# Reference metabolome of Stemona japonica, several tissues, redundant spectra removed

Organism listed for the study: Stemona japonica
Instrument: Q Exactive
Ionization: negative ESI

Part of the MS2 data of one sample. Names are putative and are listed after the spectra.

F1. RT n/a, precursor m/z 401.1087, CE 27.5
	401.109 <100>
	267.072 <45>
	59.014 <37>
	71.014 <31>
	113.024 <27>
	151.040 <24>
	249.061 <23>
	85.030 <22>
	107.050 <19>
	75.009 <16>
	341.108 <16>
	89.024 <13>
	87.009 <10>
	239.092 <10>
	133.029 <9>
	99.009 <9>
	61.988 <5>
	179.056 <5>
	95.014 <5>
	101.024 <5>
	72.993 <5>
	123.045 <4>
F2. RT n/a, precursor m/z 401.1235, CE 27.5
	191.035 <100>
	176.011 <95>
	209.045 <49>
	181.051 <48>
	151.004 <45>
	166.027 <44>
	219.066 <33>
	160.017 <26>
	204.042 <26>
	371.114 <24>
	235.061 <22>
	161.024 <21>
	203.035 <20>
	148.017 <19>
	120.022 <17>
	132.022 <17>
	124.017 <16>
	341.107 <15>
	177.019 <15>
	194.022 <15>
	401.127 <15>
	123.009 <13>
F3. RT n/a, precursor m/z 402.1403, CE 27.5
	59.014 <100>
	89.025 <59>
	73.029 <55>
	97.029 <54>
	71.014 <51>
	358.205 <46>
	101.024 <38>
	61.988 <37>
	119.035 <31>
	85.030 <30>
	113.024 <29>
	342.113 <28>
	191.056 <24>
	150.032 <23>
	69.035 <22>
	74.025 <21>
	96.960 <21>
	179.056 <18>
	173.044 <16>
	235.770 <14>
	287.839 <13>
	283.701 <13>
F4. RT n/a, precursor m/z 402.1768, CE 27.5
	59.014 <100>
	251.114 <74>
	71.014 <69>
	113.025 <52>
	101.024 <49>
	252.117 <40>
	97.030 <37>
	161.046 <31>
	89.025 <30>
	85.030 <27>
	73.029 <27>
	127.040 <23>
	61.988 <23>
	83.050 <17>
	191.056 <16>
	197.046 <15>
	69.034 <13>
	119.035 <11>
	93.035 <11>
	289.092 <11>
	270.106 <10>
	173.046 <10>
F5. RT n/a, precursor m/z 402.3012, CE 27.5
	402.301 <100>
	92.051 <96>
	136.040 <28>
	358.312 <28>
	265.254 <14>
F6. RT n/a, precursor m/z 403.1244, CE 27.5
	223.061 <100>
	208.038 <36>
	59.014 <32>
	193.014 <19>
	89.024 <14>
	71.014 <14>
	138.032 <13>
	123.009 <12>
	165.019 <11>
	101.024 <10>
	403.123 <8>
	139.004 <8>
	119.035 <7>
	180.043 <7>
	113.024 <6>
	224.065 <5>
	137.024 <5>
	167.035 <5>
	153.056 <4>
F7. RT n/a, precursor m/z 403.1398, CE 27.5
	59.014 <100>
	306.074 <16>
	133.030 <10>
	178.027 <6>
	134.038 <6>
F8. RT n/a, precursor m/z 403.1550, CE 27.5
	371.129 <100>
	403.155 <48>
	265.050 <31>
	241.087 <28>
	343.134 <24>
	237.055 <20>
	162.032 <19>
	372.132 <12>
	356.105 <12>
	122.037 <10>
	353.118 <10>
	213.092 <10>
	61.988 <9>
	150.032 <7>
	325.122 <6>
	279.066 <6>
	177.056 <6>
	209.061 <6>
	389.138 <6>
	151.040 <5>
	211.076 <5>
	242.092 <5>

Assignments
F1 (401.1087): Ion formula C17H21O11-; adduct and structure open. Likely class: Organooxygen compounds. (p = 1.00).
Annotated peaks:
m/z 59.014 C2H3O2-
m/z 71.014 C3H3O2-
m/z 72.993 C2HO3-
m/z 75.009 C2H3O3-
m/z 85.030 C4H5O2-
m/z 87.009 C3H3O3-
m/z 89.024 C3H5O3-
m/z 95.014 C5H3O2-
m/z 99.009 C4H3O3-
m/z 101.024 C4H5O3-
m/z 107.050 C7H7O-
m/z 113.024 C5H5O3-
m/z 123.045 C7H7O2-
m/z 133.029 C8H5O2-
m/z 151.040 C8H7O3-
m/z 179.056 C6H11O6-
m/z 239.092 C12H15O5- (loss of C5H6O6)
m/z 249.061 C9H13O8- (loss of C8H8O3)
m/z 267.072 C9H15O9- (loss of C8H6O2)
m/z 401.109 C17H21O11- (precursor)
F2 (401.1235): C21H21O8-; most likely C21H22O8 as [M-H]-. No structure assigned. (p = 0.98).
Annotated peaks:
m/z 120.022 C7H4O2-•
m/z 124.017 C6H4O3-•
m/z 161.024 C9H5O3-
m/z 166.027 C8H6O4-•
m/z 177.019 C9H5O4-
m/z 181.051 C9H9O4-
m/z 191.035 C10H7O4-
m/z 194.022 C9H6O5-•
m/z 203.035 C11H7O4- (loss of C10H14O4)
m/z 204.042 C11H8O4-•
m/z 209.045 C10H9O5- (loss of C11H12O3)
m/z 219.066 C12H11O4- (loss of C9H10O4)
m/z 235.061 C12H11O5- (loss of C9H10O3)
m/z 371.114 C20H19O7- (loss of CH2O)
m/z 401.127 C21H21O8- (precursor)
F3 (402.1403): Tentative composition C17H24NO10-.
Annotated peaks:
m/z 59.014 C2H3O2-
m/z 69.035 C4H5O-
m/z 71.014 C3H3O2-
m/z 73.029 C3H5O2-
m/z 74.025 C2H4NO2-
m/z 85.030 C4H5O2-
m/z 89.025 C3H5O3-
m/z 97.029 C5H5O2-
m/z 101.024 C4H5O3-
m/z 113.024 C5H5O3-
m/z 119.035 C4H7O4-
m/z 150.032 C8H6O3-•
m/z 179.056 C6H11O6-
m/z 191.056 C7H11O6-
F4 (402.1768): Tentative composition C18H28NO9-.
Annotated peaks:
m/z 59.014 C2H3O2-
m/z 69.034 C4H5O-
m/z 71.014 C3H3O2-
m/z 73.029 C3H5O2-
m/z 83.050 C5H7O-
m/z 85.030 C4H5O2-
m/z 89.025 C3H5O3-
m/z 93.035 C6H5O-
m/z 97.030 C5H5O2-
m/z 101.024 C4H5O3-
m/z 113.025 C5H5O3-
m/z 119.035 C4H7O4-
m/z 127.040 C6H7O3-
m/z 161.046 C6H9O5-
m/z 173.046 C7H9O5-
m/z 191.056 C7H11O6-
m/z 197.046 C9H9O5-
m/z 251.114 C10H19O7- (loss of C8H9NO2)
m/z 289.092 C12H17O8- (loss of C6H11NO)
F5 (402.3012): C25H40NO3-; most likely C25H41NO3 as [M-H]-. No structure assigned. (p = 0.99).
Annotated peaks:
m/z 92.051 C6H6N-
m/z 136.040 C7H6NO2-
m/z 265.254 C18H33O- (loss of C7H7NO2)
m/z 358.312 C24H40NO- (loss of CO2)
m/z 402.301 C25H40NO3- (precursor)
Candidates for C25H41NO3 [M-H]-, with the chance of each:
2-(Octadecanoylamino)benzoic acid, CCCCCCCCCCCCCCCCCC(=O)Nc1ccccc1C(=O)O, p=46%
PABA-C18:0, CCCCCCCCCCCCCCCCCC(=O)Nc1ccc(C(=O)O)cc1, p=4%
none of these, p=50%
F6 (403.1244): C17H23O11-; most likely C17H24O11 as [M-H]-. No structure assigned. (p = 1.00).
Annotated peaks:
m/z 59.014 C2H3O2-
m/z 71.014 C3H3O2-
m/z 89.024 C3H5O3-
m/z 101.024 C4H5O3-
m/z 113.024 C5H5O3-
m/z 119.035 C4H7O4-
m/z 137.024 C7H5O3-
m/z 138.032 C7H6O3-•
m/z 165.019 C8H5O4-
m/z 167.035 C8H7O4-
m/z 193.014 C9H5O5-
m/z 208.038 C10H8O5-•
m/z 223.061 C11H11O5- (loss of C6H12O6)
m/z 403.123 C17H23O11- (precursor)
Candidates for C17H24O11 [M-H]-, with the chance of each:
COc1cc(C(=O)C(O)COC2OC(CO)C(O)C(O)C2O)cc(OC)c1O (in silico), p=20%
none of these, p=80%
F7 (403.1398): Tentative composition C21H23O8-. (p = 0.53).
Annotated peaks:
m/z 59.014 C2H3O2-
m/z 133.030 C8H5O2-
m/z 306.074 C15H14O7-•
F8 (403.1550): Ion formula C25H23O5-; adduct and structure open.
Annotated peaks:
m/z 122.037 C7H6O2-•
m/z 151.040 C8H7O3-
m/z 162.032 C9H6O3-•
m/z 177.056 C10H9O3-
m/z 209.061 C14H9O2- (loss of C11H14O3)
m/z 211.076 C14H11O2- (loss of C11H12O3)
m/z 213.092 C14H13O2- (loss of C11H10O3)
m/z 237.055 C15H9O3- (loss of C10H14O2)
m/z 241.087 C15H13O3- (loss of C10H10O2)
m/z 265.050 C16H9O4- (loss of C9H14O)
m/z 279.066 C17H11O4- (loss of C8H12O)
m/z 343.134 C23H19O3- (loss of C2H4O2)
m/z 353.118 C24H17O3- (loss of CH6O2)
m/z 356.105 C23H16O4-•
m/z 371.129 C24H19O4- (loss of CH4O)
m/z 389.138 C24H21O5- (loss of CH2)
m/z 403.155 C25H23O5- (precursor)
